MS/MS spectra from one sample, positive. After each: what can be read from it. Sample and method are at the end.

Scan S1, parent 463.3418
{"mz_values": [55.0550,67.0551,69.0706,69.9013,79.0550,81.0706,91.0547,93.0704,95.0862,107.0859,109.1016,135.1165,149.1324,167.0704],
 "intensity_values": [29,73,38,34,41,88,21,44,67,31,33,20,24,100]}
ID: Composition C28H47O5+; not identified further. Energy setting: 27.5.
Annotated peaks: 167.0704: C9H11O3+; 149.1324: C11H17+; 135.1165: C10H15+; 109.1016: C8H13+; 107.0859: C8H11+; 95.0862: C7H11+; 93.0704: C7H9+; 91.0547: C7H7+; 81.0706: C6H9+; 79.0550: C6H7+; 69.0706: C5H9+; 67.0551: C5H7+; 55.0550: C4H7+

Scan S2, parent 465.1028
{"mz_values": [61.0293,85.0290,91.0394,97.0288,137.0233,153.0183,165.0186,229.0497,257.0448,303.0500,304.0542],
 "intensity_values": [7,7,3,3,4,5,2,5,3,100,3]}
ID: Neutral formula C21H20O12 ([M+H]+); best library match Hyperoside, SMILES O=c1c(OC2OC(CO)C(O)C(O)C2O)c(-c2ccc(O)c(O)c2)oc2cc(O)cc(O)c12. The isomer Isoquercitroside (O=c1c(OC2OC(C(O)CO)C(O)C2O)c(-c2ccc(O)c(O)c2)oc2cc(O)cc(O)c12) fits about as well. Energy setting: 27.5.
Annotated peaks: 303.0500: C15H11O7+; 257.0448: C14H9O5+; 229.0497: C13H9O4+; 165.0186: C8H5O4+; 153.0183: C7H5O4+; 137.0233: C7H5O3+; 97.0288: C5H5O2+; 91.0394: C3H7O3+; 85.0290: C4H5O2+; 61.0293: C2H5O2+

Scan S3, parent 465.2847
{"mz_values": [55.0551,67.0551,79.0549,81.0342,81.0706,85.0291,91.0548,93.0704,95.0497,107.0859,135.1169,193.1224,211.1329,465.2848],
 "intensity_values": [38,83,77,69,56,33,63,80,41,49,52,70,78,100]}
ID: Composition C26H41O7+; not identified further. Energy setting: 27.5.
Annotated peaks: 465.2848: C26H41O7+ (precursor); 211.1329: C12H19O3+; 193.1224: C12H17O2+; 135.1169: C10H15+; 107.0859: C8H11+; 95.0497: C6H7O+; 93.0704: C7H9+; 91.0548: C7H7+; 85.0291: C4H5O2+; 81.0706: C6H9+; 81.0342: C5H5O+; 79.0549: C6H7+; 67.0551: C5H7+; 55.0551: C4H7+

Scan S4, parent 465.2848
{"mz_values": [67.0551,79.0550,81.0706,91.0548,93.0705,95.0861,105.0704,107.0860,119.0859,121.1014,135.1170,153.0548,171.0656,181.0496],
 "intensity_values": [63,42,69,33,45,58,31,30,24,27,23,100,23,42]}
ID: Composition C26H41O7+; not identified further. Energy setting: 27.5.
Annotated peaks: 181.0496: C9H9O4+; 171.0656: C8H11O4+; 153.0548: C8H9O3+; 135.1170: C10H15+; 121.1014: C9H13+; 119.0859: C9H11+; 107.0860: C8H11+; 105.0704: C8H9+; 95.0861: C7H11+; 93.0705: C7H9+; 91.0548: C7H7+; 81.0706: C6H9+; 79.0550: C6H7+; 67.0551: C5H7+

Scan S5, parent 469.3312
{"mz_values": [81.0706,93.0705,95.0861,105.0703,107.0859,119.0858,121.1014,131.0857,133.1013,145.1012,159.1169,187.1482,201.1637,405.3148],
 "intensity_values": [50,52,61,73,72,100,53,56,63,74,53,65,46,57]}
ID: C30H45O4+; most likely C30H44O4 as [M+H]+. No structure assigned. Energy setting: 27.5.
Annotated peaks: 405.3148: C29H41O+ (loss of CH2O2 + H2O); 201.1637: C15H21+; 187.1482: C14H19+; 159.1169: C12H15+; 145.1012: C11H13+; 133.1013: C10H13+; 131.0857: C10H11+; 121.1014: C9H13+; 119.0858: C9H11+; 107.0859: C8H11+; 105.0703: C8H9+; 95.0861: C7H11+; 93.0705: C7H9+; 81.0706: C6H9+
Candidates for C30H44O4 [M+H]+, with the chance of each: CC1(C(=O)O)CCC2(C)CCC3(C)C(=C2C1)CC(=O)C1C2(C)CCC(=O)C(C)(C)C2CCC13C (8%); CC1(C)CCC23CCC4(C)C(CCC5C6(C)CC(=O)C(=O)C(C)(C)C6CCC54C)C2C1OC3=O (3%); other (89%)

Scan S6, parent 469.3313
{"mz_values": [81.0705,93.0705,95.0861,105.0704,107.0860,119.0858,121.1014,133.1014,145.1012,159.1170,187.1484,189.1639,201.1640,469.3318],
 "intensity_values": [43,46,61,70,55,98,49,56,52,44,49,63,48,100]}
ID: Composition C30H45O4+; not identified further. Energy setting: 27.5.
Annotated peaks: 469.3318: C30H45O4+ (precursor); 201.1640: C15H21+; 189.1639: C14H21+; 187.1484: C14H19+; 159.1170: C12H15+; 145.1012: C11H13+; 133.1014: C10H13+; 121.1014: C9H13+; 119.0858: C9H11+; 107.0860: C8H11+; 105.0704: C8H9+; 95.0861: C7H11+; 93.0705: C7H9+; 81.0705: C6H9+

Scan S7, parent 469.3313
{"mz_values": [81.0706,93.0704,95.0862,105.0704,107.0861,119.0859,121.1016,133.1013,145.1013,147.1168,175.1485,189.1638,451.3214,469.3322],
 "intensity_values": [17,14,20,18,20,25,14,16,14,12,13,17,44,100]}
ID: C30H45O4+; most likely C30H44O4 as [M+H]+. No structure assigned. Energy setting: 27.5.
Annotated peaks: 469.3322: C30H45O4+ (precursor); 451.3214: C30H43O3+ (loss of H2O); 189.1638: C14H21+; 175.1485: C13H19+; 147.1168: C11H15+; 145.1013: C11H13+; 133.1013: C10H13+; 121.1016: C9H13+; 119.0859: C9H11+; 107.0861: C8H11+; 105.0704: C8H9+; 95.0862: C7H11+; 93.0704: C7H9+; 81.0706: C6H9+
Candidates for C30H44O4 [M+H]+, with the chance of each: CC1(C(=O)O)CCC2(C)CCC3(C)C(=C2C1)CC(=O)C1C2(C)CCC(=O)C(C)(C)C2CCC13C (8%); CC1(C)CCC23CCC4(C)C(CCC5C6(C)CC(=O)C(=O)C(C)(C)C6CCC54C)C2C1OC3=O (3%); other (89%)

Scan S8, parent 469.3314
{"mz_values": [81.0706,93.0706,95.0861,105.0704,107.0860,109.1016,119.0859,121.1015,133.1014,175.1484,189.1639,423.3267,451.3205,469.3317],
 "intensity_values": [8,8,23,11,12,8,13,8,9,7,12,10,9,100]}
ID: C30H45O4+; most likely C30H44O4 as [M+H]+. No structure assigned. Energy setting: 27.5.
Annotated peaks: 469.3317: C30H45O4+ (precursor); 451.3205: C30H43O3+ (loss of H2O); 423.3267: C29H43O2+ (loss of CH2O2); 189.1639: C14H21+; 175.1484: C13H19+; 133.1014: C10H13+; 121.1015: C9H13+; 119.0859: C9H11+; 109.1016: C8H13+; 107.0860: C8H11+; 105.0704: C8H9+; 95.0861: C7H11+; 93.0706: C7H9+; 81.0706: C6H9+
Candidates for C30H44O4 [M+H]+, with the chance of each: CC1(C(=O)O)CCC2(C)CCC3(C)C(=C2C1)CC(=O)C1C2(C)CCC(=O)C(C)(C)C2CCC13C (8%); CC1(C)CCC23CCC4(C)C(CCC5C6(C)CC(=O)C(=O)C(C)(C)C6CCC54C)C2C1OC3=O (3%); other (89%)

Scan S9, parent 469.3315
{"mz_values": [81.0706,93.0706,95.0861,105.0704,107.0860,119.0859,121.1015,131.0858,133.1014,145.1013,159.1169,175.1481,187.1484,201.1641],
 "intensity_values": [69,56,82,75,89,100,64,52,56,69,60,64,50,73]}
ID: C30H45O4+; most likely C30H44O4 as [M+H]+. No structure assigned. Likely class: Prenol lipids. Energy setting: 27.5.
Annotated peaks: 201.1641: C15H21+; 187.1484: C14H19+; 175.1481: C13H19+; 159.1169: C12H15+; 145.1013: C11H13+; 133.1014: C10H13+; 131.0858: C10H11+; 121.1015: C9H13+; 119.0859: C9H11+; 107.0860: C8H11+; 105.0704: C8H9+; 95.0861: C7H11+; 93.0706: C7H9+; 81.0706: C6H9+
Candidates for C30H44O4 [M+H]+, with the chance of each: CC1(C(=O)O)CCC2(C)CCC3(C)C(=C2C1)CC(=O)C1C2(C)CCC(=O)C(C)(C)C2CCC13C (8%); CC1(C)CCC23CCC4(C)C(CCC5C6(C)CC(=O)C(=O)C(C)(C)C6CCC54C)C2C1OC3=O (3%); other (89%)

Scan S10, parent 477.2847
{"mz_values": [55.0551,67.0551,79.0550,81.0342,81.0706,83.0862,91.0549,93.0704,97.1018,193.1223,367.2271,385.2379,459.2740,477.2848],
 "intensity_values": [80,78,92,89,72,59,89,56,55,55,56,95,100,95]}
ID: Composition C27H41O7+; not identified further. Energy setting: 27.5.
Annotated peaks: 477.2848: C27H41O7+ (precursor); 459.2740: C27H39O6+ (loss of H2O); 385.2379: C24H33O4+ (loss of C3H8O3); 367.2271: C24H31O3+; 193.1223: C12H17O2+; 97.1018: C7H13+; 93.0704: C7H9+; 91.0549: C7H7+; 83.0862: C6H11+; 81.0706: C6H9+; 81.0342: C5H5O+; 79.0550: C6H7+; 67.0551: C5H7+; 55.0551: C4H7+

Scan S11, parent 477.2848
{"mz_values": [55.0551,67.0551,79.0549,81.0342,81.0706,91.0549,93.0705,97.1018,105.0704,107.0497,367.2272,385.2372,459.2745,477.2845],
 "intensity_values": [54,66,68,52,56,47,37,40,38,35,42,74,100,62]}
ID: Composition C27H41O7+; not identified further. Energy setting: 27.5.
Annotated peaks: 477.2845: C27H41O7+ (precursor); 459.2745: C27H39O6+ (loss of H2O); 385.2372: C24H33O4+ (loss of C3H8O3); 367.2272: C24H31O3+; 107.0497: C7H7O+; 105.0704: C8H9+; 97.1018: C7H13+; 93.0705: C7H9+; 91.0549: C7H7+; 81.0706: C6H9+; 81.0342: C5H5O+; 79.0549: C6H7+; 67.0551: C5H7+; 55.0551: C4H7+

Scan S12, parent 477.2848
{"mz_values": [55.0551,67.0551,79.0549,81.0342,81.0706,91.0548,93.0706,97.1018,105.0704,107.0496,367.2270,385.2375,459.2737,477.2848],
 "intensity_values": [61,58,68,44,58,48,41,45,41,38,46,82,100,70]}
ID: Composition C27H41O7+; not identified further. Energy setting: 27.5.
Annotated peaks: 477.2848: C27H41O7+ (precursor); 459.2737: C27H39O6+ (loss of H2O); 385.2375: C24H33O4+ (loss of C3H8O3); 367.2270: C24H31O3+; 107.0496: C7H7O+; 105.0704: C8H9+; 97.1018: C7H13+; 93.0706: C7H9+; 91.0548: C7H7+; 81.0706: C6H9+; 81.0342: C5H5O+; 79.0549: C6H7+; 67.0551: C5H7+; 55.0551: C4H7+

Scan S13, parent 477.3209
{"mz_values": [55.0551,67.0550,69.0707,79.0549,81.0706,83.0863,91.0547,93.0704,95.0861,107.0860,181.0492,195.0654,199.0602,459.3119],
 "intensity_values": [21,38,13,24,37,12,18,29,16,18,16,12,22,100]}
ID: Composition C28H45O6+; not identified further. Energy setting: 27.5.
Annotated peaks: 459.3119: C28H43O5+ (loss of H2O); 199.0602: C9H11O5+; 195.0654: C10H11O4+; 181.0492: C9H9O4+; 107.0860: C8H11+; 95.0861: C7H11+; 93.0704: C7H9+; 91.0547: C7H7+; 83.0863: C6H11+; 81.0706: C6H9+; 79.0549: C6H7+; 69.0707: C5H9+; 67.0550: C5H7+; 55.0551: C4H7+

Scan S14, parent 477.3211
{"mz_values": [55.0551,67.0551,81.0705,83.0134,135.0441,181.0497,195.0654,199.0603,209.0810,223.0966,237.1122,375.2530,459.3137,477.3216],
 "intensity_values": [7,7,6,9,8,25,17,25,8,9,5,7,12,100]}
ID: Composition C28H45O6+; not identified further. Energy setting: 27.5.
Annotated peaks: 477.3216: C28H45O6+ (precursor); 375.2530: C23H35O4+; 237.1122: C13H17O4+; 223.0966: C12H15O4+; 209.0810: C11H13O4+; 199.0603: C9H11O5+; 195.0654: C10H11O4+; 181.0497: C9H9O4+; 135.0441: C8H7O2+; 83.0134: C4H3O2+; 81.0705: C6H9+; 67.0551: C5H7+; 55.0551: C4H7+

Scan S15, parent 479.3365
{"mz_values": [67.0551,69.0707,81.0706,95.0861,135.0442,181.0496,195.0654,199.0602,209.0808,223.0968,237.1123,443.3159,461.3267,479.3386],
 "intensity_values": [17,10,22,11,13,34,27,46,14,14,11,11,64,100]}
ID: Composition C28H47O6+; not identified further. Energy setting: 27.5.
Annotated peaks: 479.3386: C28H47O6+ (precursor); 461.3267: C28H45O5+ (loss of H2O); 443.3159: C28H43O4+ (loss of 2 H2O); 237.1123: C13H17O4+; 223.0968: C12H15O4+; 209.0808: C11H13O4+; 199.0602: C9H11O5+; 195.0654: C10H11O4+; 181.0496: C9H9O4+; 135.0442: C8H7O2+; 95.0861: C7H11+; 81.0706: C6H9+; 69.0707: C5H9+; 67.0551: C5H7+

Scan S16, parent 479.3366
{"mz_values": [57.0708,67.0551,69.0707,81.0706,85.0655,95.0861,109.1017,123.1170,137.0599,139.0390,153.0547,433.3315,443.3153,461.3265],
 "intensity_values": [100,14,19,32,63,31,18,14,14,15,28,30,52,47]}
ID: Composition C28H47O6+; not identified further. Energy setting: 27.5.
Annotated peaks: 461.3265: C28H45O5+ (loss of H2O); 443.3153: C28H43O4+ (loss of 2 H2O); 433.3315: C27H45O4+ (loss of CH2O2); 153.0547: C8H9O3+; 139.0390: C7H7O3+; 137.0599: C8H9O2+; 123.1170: C9H15+; 109.1017: C8H13+; 95.0861: C7H11+; 85.0655: C5H9O+; 81.0706: C6H9+; 69.0707: C5H9+; 67.0551: C5H7+; 57.0708: C4H9+

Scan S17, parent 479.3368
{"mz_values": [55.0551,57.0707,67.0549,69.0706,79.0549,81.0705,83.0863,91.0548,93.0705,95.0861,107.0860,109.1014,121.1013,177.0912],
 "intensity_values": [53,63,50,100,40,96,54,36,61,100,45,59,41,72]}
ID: Composition C28H47O6+; not identified further. Energy setting: 27.5.
Annotated peaks: 177.0912: C11H13O2+; 121.1013: C9H13+; 109.1014: C8H13+; 107.0860: C8H11+; 95.0861: C7H11+; 93.0705: C7H9+; 91.0548: C7H7+; 83.0863: C6H11+; 81.0705: C6H9+; 79.0549: C6H7+; 69.0706: C5H9+; 67.0549: C5H7+; 57.0707: C4H9+; 55.0551: C4H7+

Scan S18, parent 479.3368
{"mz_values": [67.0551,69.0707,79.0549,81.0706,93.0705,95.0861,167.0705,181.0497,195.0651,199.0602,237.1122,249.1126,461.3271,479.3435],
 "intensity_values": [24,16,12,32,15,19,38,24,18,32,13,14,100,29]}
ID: Composition C28H47O6+; not identified further. Energy setting: 27.5.
Annotated peaks: 461.3271: C28H45O5+ (loss of H2O); 249.1126: C14H17O4+; 237.1122: C13H17O4+; 199.0602: C9H11O5+; 195.0651: C10H11O4+; 181.0497: C9H9O4+; 167.0705: C9H11O3+; 95.0861: C7H11+; 93.0705: C7H9+; 81.0706: C6H9+; 79.0549: C6H7+; 69.0707: C5H9+; 67.0551: C5H7+

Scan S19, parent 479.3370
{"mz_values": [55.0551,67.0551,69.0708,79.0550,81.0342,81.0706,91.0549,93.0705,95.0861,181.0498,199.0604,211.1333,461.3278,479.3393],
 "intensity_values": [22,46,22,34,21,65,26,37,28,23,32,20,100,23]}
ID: Composition C28H47O6+; not identified further. Energy setting: 27.5.
Annotated peaks: 479.3393: C28H47O6+ (precursor); 461.3278: C28H45O5+ (loss of H2O); 211.1333: C12H19O3+; 199.0604: C9H11O5+; 181.0498: C9H9O4+; 95.0861: C7H11+; 93.0705: C7H9+; 91.0549: C7H7+; 81.0706: C6H9+; 81.0342: C5H5O+; 79.0550: C6H7+; 69.0708: C5H9+; 67.0551: C5H7+; 55.0551: C4H7+

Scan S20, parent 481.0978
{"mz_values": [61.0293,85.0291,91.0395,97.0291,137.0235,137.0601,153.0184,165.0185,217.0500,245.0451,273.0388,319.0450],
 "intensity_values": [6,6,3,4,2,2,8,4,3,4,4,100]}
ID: [M+H]+ of Myricetin-3-O-galactoside (C21H20O13); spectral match. O=c1c(OC2OC(CO)C(O)C(O)C2O)c(-c2cc(O)c(O)c(O)c2)oc2cc(O)cc(O)c12 A positional isomer or stereoisomer could give the same spectrum. Energy setting: 27.5.
Annotated peaks: 319.0450: C15H11O8+; 245.0451: C13H9O5+; 217.0500: C12H9O4+; 165.0185: C8H5O4+; 153.0184: C7H5O4+; 137.0235: C7H5O3+; 97.0291: C5H5O2+; 91.0395: C3H7O3+; 85.0291: C4H5O2+; 61.0293: C2H5O2+

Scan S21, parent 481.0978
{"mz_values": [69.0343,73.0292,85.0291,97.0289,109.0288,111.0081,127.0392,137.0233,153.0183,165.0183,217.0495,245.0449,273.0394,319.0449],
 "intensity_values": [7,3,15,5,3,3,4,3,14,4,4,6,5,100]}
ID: Neutral formula C21H20O13 ([M+H]+); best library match Myricetin-3-O-galactoside, SMILES c1(-c2cc(O)c(O)c(O)c2)oc2cc(O)cc(O)c2c(=O)c1OC1OC(CO)C(O)C(O)C1O. Regioisomers cannot be ruled out by MS2. Energy setting: 27.5.
Annotated peaks: 319.0449: C15H11O8+; 273.0394: C14H9O6+; 245.0449: C13H9O5+; 217.0495: C12H9O4+; 165.0183: C8H5O4+; 153.0183: C7H5O4+; 137.0233: C7H5O3+; 127.0392: C6H7O3+; 111.0081: C5H3O3+; 109.0288: C6H5O2+; 97.0289: C5H5O2+; 85.0291: C4H5O2+; 69.0343: C4H5O+

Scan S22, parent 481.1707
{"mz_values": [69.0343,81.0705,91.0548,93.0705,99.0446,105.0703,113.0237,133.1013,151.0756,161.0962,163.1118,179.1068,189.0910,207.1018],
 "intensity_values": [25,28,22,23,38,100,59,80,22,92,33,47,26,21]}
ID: Composition C23H29O11+; not identified further. Energy setting: 27.5.
Annotated peaks: 207.1018: C12H15O3+; 189.0910: C12H13O2+; 179.1068: C11H15O2+; 163.1118: C11H15O+; 161.0962: C11H13O+; 151.0756: C9H11O2+; 133.1013: C10H13+; 113.0237: C5H5O3+; 105.0703: C8H9+; 99.0446: C5H7O2+; 93.0705: C7H9+; 91.0548: C7H7+; 81.0705: C6H9+; 69.0343: C4H5O+

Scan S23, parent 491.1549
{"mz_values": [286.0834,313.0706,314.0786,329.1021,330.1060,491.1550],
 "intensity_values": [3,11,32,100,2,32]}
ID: C24H27O11+; most likely C24H26O11 as [M+H]+. No structure assigned. Energy setting: 27.5.
Annotated peaks: 491.1550: C24H27O11+ (precursor); 329.1021: C18H17O6+; 314.0786: C17H14O6+•; 313.0706: C17H13O6+

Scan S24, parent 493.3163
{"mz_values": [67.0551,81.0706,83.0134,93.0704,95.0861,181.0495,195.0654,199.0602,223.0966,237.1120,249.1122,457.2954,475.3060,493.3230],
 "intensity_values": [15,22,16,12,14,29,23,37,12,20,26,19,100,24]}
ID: Ion formula probably C28H45O7+. Energy setting: 27.5.
Annotated peaks: 475.3060: C28H43O6+ (loss of H2O); 457.2954: C28H41O5+ (loss of 2 H2O); 249.1122: C14H17O4+; 237.1120: C13H17O4+; 223.0966: C12H15O4+; 199.0602: C9H11O5+; 195.0654: C10H11O4+; 181.0495: C9H9O4+; 95.0861: C7H11+; 93.0704: C7H9+; 83.0134: C4H3O2+; 81.0706: C6H9+; 67.0551: C5H7+

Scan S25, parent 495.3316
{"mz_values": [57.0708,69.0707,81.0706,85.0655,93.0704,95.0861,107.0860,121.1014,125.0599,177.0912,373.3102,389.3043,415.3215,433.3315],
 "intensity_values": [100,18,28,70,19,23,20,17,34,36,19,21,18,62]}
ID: Composition C28H47O7+; not identified further. Energy setting: 27.5.
Annotated peaks: 433.3315: C27H45O4+ (loss of CH2O3); 415.3215: C27H43O3+ (loss of CH4O4); 373.3102: C25H41O2+; 177.0912: C11H13O2+; 125.0599: C7H9O2+; 121.1014: C9H13+; 107.0860: C8H11+; 95.0861: C7H11+; 93.0704: C7H9+; 85.0655: C5H9O+; 81.0706: C6H9+; 69.0707: C5H9+; 57.0708: C4H9+

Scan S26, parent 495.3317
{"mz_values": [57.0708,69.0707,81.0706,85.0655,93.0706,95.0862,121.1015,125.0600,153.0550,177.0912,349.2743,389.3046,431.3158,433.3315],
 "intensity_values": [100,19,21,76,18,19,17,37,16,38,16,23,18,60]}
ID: Composition C28H47O7+; not identified further. Energy setting: 27.5.
Annotated peaks: 433.3315: C27H45O4+ (loss of CH2O3); 431.3158: C27H43O4+ (loss of CH2O2 + H2O); 389.3046: C25H41O3+; 349.2743: C22H37O3+; 177.0912: C11H13O2+; 153.0550: C8H9O3+; 125.0600: C7H9O2+; 121.1015: C9H13+; 95.0862: C7H11+; 93.0706: C7H9+; 85.0655: C5H9O+; 81.0706: C6H9+; 69.0707: C5H9+; 57.0708: C4H9+

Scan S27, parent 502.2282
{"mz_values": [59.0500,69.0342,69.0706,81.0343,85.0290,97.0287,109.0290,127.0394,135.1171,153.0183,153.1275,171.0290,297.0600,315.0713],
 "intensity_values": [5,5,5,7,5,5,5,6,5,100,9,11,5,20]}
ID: C23H36NO11+; most likely C23H32O11 as [M+NH4]+. No structure assigned. Likely class: Benzene and substituted derivatives. Energy setting: 27.5.
Annotated peaks: 315.0713: C13H15O9+; 171.0290: C7H7O5+; 153.1275: C10H17O+; 153.0183: C7H5O4+; 135.1171: C10H15+; 127.0394: C6H7O3+; 109.0290: C6H5O2+; 97.0287: C5H5O2+; 85.0290: C4H5O2+; 81.0343: C5H5O+; 69.0706: C5H9+; 69.0342: C4H5O+; 59.0500: C3H7O+
Candidates for C23H32O11 [M+NH4]+, with the chance of each: CC1(C)OC2(C)CCC1CC2OC1OC(COC(=O)c2cc(O)c(O)c(O)c2)C(O)C(O)C1O (23%); CC(C)(O)C1CC=C(COC2OC(COC(=O)c3cc(O)c(O)c(O)c3)C(O)C(O)C2O)CC1 (5%); other (72%)

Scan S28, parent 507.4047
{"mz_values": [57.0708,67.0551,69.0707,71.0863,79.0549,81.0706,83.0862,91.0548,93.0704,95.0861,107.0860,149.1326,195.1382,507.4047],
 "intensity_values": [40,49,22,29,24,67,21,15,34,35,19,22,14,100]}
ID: Ion formula probably C31H55O5+. Energy setting: 27.5.
Annotated peaks: 507.4047: C31H55O5+ (precursor); 195.1382: C12H19O2+; 149.1326: C11H17+; 107.0860: C8H11+; 95.0861: C7H11+; 93.0704: C7H9+; 91.0548: C7H7+; 83.0862: C6H11+; 81.0706: C6H9+; 79.0549: C6H7+; 71.0863: C5H11+; 69.0707: C5H9+; 67.0551: C5H7+; 57.0708: C4H9+

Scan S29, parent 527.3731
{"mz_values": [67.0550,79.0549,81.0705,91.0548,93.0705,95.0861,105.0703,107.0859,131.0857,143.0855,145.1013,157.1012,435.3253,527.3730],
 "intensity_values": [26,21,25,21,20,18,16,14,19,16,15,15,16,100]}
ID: Composition C33H51O5+; not identified further. Energy setting: 27.5.
Annotated peaks: 527.3730: C33H51O5+ (precursor); 435.3253: C30H43O2+ (loss of C3H8O3); 157.1012: C12H13+; 145.1013: C11H13+; 143.0855: C11H11+; 131.0857: C10H11+; 107.0859: C8H11+; 105.0703: C8H9+; 95.0861: C7H11+; 93.0705: C7H9+; 91.0548: C7H7+; 81.0705: C6H9+; 79.0549: C6H7+; 67.0550: C5H7+

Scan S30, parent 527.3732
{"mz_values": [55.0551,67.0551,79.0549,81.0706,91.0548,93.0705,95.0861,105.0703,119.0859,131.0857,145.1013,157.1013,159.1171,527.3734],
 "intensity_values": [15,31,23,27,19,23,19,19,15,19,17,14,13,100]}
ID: Composition C33H51O5+; not identified further. Energy setting: 27.5.
Annotated peaks: 527.3734: C33H51O5+ (precursor); 159.1171: C12H15+; 157.1013: C12H13+; 145.1013: C11H13+; 131.0857: C10H11+; 119.0859: C9H11+; 105.0703: C8H9+; 95.0861: C7H11+; 93.0705: C7H9+; 91.0548: C7H7+; 81.0706: C6H9+; 79.0549: C6H7+; 67.0551: C5H7+; 55.0551: C4H7+

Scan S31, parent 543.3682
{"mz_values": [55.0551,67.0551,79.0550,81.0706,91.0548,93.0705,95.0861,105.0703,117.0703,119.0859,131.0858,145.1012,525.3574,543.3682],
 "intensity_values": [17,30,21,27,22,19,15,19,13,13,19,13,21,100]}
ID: Composition C33H51O6+; not identified further. Energy setting: 27.5.
Annotated peaks: 543.3682: C33H51O6+ (precursor); 525.3574: C33H49O5+ (loss of H2O); 145.1012: C11H13+; 131.0858: C10H11+; 119.0859: C9H11+; 117.0703: C9H9+; 105.0703: C8H9+; 95.0861: C7H11+; 93.0705: C7H9+; 91.0548: C7H7+; 81.0706: C6H9+; 79.0550: C6H7+; 67.0551: C5H7+; 55.0551: C4H7+

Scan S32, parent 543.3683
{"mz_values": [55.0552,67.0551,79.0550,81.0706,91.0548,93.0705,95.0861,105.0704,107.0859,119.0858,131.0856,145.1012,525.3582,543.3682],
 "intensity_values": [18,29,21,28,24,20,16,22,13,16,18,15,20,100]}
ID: Composition C33H51O6+; not identified further. Energy setting: 27.5.
Annotated peaks: 543.3682: C33H51O6+ (precursor); 525.3582: C33H49O5+ (loss of H2O); 145.1012: C11H13+; 131.0856: C10H11+; 119.0858: C9H11+; 107.0859: C8H11+; 105.0704: C8H9+; 95.0861: C7H11+; 93.0705: C7H9+; 91.0548: C7H7+; 81.0706: C6H9+; 79.0550: C6H7+; 67.0551: C5H7+; 55.0552: C4H7+

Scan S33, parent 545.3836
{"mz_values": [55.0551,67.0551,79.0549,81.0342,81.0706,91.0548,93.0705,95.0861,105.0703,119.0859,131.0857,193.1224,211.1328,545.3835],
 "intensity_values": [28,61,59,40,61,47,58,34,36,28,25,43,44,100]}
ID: Composition C33H53O6+; not identified further. Energy setting: 27.5.
Annotated peaks: 545.3835: C33H53O6+ (precursor); 211.1328: C12H19O3+; 193.1224: C12H17O2+; 131.0857: C10H11+; 119.0859: C9H11+; 105.0703: C8H9+; 95.0861: C7H11+; 93.0705: C7H9+; 91.0548: C7H7+; 81.0706: C6H9+; 81.0342: C5H5O+; 79.0549: C6H7+; 67.0551: C5H7+; 55.0551: C4H7+

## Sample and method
Study organism: Syzygium hancei
MS platform: Q Exactive
Study: Reference metabolome of Syzygium hancei, several tissues, redundant spectra removed
